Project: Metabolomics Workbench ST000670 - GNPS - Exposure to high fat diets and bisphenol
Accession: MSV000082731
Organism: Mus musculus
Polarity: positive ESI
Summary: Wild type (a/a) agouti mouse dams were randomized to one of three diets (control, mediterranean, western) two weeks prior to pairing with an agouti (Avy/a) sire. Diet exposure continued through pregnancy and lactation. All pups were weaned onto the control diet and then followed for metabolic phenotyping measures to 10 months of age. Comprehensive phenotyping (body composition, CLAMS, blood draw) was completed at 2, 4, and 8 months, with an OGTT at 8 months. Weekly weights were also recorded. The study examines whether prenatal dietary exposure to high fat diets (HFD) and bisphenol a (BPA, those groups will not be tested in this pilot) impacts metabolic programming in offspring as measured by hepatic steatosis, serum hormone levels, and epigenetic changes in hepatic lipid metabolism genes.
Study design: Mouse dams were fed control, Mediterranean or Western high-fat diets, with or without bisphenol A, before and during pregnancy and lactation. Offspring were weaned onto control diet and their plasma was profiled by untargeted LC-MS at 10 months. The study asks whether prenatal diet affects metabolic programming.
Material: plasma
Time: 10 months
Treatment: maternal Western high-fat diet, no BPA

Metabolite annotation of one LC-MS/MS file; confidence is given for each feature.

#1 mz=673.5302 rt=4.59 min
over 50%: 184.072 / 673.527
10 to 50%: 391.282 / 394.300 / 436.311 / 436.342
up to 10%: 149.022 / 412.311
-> SM 32:2;O2, C37H73N2O6P, [M+H]+; sphingomyelin by its class-specific fragments. Only the total of carbons and double bonds is known.
Peaks:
149.022: C8H5O3+
184.072: C5H15NO4P+
673.527: precursor

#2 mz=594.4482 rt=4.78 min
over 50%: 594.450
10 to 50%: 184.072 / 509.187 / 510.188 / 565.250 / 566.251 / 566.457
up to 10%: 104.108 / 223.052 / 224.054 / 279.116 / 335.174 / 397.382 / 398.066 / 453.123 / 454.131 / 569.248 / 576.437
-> lysophosphatidylcholine; LPC 23:0; C31H64NO7P; [M+H]+. The spectrum gives chain length, not branching or attachment site.
Peaks:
104.108: C5H14NO+
184.072: C5H15NO4P+
397.382: C29H49+
566.457: C30H65NO6P+
576.437: C31H63NO6P+
594.450: precursor

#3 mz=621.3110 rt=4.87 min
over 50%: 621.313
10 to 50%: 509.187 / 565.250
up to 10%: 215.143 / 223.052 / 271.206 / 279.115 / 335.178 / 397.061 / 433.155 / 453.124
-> Likely formula C33H50O7P2 ([M+H]+, ion C33H51O7P2+). Likely class: Benzene and substituted derivatives. Confidence 0.94.
Peaks:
215.143: C15H19O+
271.206: C19H27O+
397.061: C17H19O7P2+
433.155: C19H31O7P2+
453.124: C21H27O7P2+
509.187: C25H35O7P2+
565.250: C29H43O7P2+
621.313: precursor
Possible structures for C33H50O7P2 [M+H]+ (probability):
CC(C)(C)c1ccc(OP2OCC3(CO2)COP(=O)(Oc2ccc(C(C)(C)C)cc2C(C)(C)C)OC3)c(C(C)(C)C)c1, p=0.30
CC(C)(C)c1ccc(OP2(=O)OCC3(CO2)COP(=O)(c2ccc(C(C)(C)C)cc2C(C)(C)C)OC3)c(C(C)(C)C)c1 (in silico), p=0.04
something else, p=0.66

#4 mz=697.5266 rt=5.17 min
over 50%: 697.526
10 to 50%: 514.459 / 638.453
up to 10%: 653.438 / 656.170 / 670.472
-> Lipid SM 32:1;O2 (C37H75N2O6P, [M+Na]+); chains and positions are not fixed. Confidence 0.95.
Peaks:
638.453: C34H66NNaO6P+
697.526: precursor

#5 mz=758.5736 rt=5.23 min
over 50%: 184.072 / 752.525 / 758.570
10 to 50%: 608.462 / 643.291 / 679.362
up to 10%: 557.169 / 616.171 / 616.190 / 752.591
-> [M+H]+ of PC 34:2, C42H80NO8P (rule-based lipid annotation). Sum composition; the individual chains are not resolved.
Peaks:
184.072: C5H15NO4P+
758.570: precursor

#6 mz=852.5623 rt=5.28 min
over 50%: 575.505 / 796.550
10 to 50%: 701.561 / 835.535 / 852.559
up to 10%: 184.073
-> Level 3: PI 34:2 | C43H79O13P | [M+NH4]+. Only the total of carbons and double bonds is known.
Peaks:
575.505: C37H67O4+
701.561: C40H77O9+
835.535: C43H80O13P+
852.559: precursor

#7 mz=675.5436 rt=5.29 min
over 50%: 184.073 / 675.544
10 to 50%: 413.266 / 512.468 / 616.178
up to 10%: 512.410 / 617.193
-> SM 32:1;O2, C37H75N2O6P, [M+H]+; sphingomyelin by its class-specific fragments.
Peaks:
184.073: C5H15NO4P+
675.544: precursor

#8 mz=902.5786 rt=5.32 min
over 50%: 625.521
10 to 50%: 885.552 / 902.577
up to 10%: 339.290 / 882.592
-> Level 3: PI 38:5 | C47H81O13P | [M+NH4]+. Only the total of carbons and double bonds is known.
Peaks:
339.290: C21H39O3+
885.552: C47H82O13P+
902.577: precursor

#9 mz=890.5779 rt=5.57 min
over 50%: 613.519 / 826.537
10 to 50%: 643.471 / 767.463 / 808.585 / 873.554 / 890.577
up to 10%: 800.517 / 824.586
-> Fragments are those of a phosphatidylinositol. Mass fits PI 37:4, C46H81O13P, as [M+NH4]+. Sum composition; the individual chains are not resolved.
Peaks:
613.519: C40H69O4+
643.471: C36H68O7P+
767.463: C38H72O13P+
873.554: C46H82O13P+
890.577: precursor

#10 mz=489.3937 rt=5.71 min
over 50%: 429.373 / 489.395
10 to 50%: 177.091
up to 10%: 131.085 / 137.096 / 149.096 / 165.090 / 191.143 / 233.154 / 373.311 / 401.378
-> The ion is C31H53O4+. Confidence 0.98.
Peaks:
131.085: C10H11+
137.096: C9H13O+
149.096: C10H13O+
165.090: C10H13O2+
177.091: C11H13O2+
191.143: C13H19O+
233.154: C15H21O2+
373.311: C25H41O2+
401.378: C28H49O+
429.373: C29H49O2+
489.395: precursor

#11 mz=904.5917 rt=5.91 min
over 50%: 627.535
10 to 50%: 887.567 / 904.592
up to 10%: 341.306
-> Likely formula C47H83O13P ([M+NH4]+, ion C47H87NO13P+). Likely class: Glycerophospholipids. Confidence 0.99.
Peaks:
341.306: C21H41O3+
627.535: C41H71O4+
887.567: C47H84O13P+
904.592: precursor

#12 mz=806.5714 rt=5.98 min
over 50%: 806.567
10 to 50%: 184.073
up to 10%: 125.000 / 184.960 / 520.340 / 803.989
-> PC 38:6, C46H80NO8P, [M+H]+; phosphatidylcholine by its class-specific fragments. Sum composition; the individual chains are not resolved.
Peaks:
125.000: C2H6O4P+
184.073: C5H15NO4P+
520.340: C26H51NO7P+
806.567: precursor

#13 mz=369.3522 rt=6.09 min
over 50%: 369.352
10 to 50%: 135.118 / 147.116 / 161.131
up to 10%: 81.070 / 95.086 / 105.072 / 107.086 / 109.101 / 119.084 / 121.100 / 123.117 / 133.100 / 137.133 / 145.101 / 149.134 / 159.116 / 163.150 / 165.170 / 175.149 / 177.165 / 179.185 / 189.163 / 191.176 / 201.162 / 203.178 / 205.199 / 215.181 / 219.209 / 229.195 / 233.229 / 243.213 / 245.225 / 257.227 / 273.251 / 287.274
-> The ion is C27H45+. Likely class: Steroids and steroid derivatives. Confidence 0.98.
Peaks:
81.070: C6H9+
95.086: C7H11+
107.086: C8H11+
109.101: C8H13+
119.084: C9H11+
121.100: C9H13+
123.117: C9H15+
133.100: C10H13+
135.118: C10H15+
137.133: C10H17+
145.101: C11H13+
147.116: C11H15+
149.134: C11H17+
159.116: C12H15+
161.131: C12H17+
175.149: C13H19+
177.165: C13H21+
189.163: C14H21+
203.178: C15H23+
215.181: C16H23+
219.209: C16H27+
229.195: C17H25+
233.229: C17H29+
245.225: C18H29+
257.227: C19H29+
287.274: C21H35+
369.352: precursor

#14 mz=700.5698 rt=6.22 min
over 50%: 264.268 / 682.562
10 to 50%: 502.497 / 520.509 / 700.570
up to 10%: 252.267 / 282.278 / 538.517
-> [M+H]+ of HexCer 18:1;O2/16:0, C40H77NO8 (rule-based lipid annotation). Double-bond positions are not determined.
Peaks:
252.267: C17H34N+
264.268: C18H34N+
282.278: C18H36NO+
502.497: C34H64NO+
520.509: C34H66NO2+
538.517: C34H68NO3+
682.562: C40H76NO7+
700.570: precursor

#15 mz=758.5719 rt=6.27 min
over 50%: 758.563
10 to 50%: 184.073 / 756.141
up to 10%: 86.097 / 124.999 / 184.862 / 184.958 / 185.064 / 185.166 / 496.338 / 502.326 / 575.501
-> PC 34:2, C42H80NO8P, [M+H]+; phosphatidylcholine by its class-specific fragments. Only the total of carbons and double bonds is known.
Peaks:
86.097: C5H12N+
124.999: C2H6O4P+
184.073: C5H15NO4P+
496.338: C24H51NO7P+
502.326: C26H49NO6P+
575.501: C37H67O4+
758.563: precursor

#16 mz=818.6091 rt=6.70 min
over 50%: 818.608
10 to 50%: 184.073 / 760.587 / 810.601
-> [M+H]+ of PC O-40:7, C48H84NO7P (rule-based lipid annotation).
Peaks:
184.073: C5H15NO4P+
818.608: precursor

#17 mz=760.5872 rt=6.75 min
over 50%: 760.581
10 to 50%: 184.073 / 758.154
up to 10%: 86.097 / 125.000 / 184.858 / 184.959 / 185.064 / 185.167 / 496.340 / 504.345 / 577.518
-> Lipid: PC 34:1 (C42H82NO8P, [M+H]+). Only the total of carbons and double bonds is known.
Peaks:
86.097: C5H12N+
125.000: C2H6O4P+
184.073: C5H15NO4P+
496.340: C24H51NO7P+
504.345: C26H51NO6P+
577.518: C37H69O4+
760.581: precursor

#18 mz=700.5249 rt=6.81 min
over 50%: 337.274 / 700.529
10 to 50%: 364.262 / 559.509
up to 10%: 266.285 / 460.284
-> The ion is C39H75NO7P+. Likely class: Glycerophospholipids. Confidence 1.00.
Peaks:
266.285: C18H36N+
337.274: C21H37O3+
460.284: C23H43NO6P+
559.509: C37H67O3+
700.529: precursor
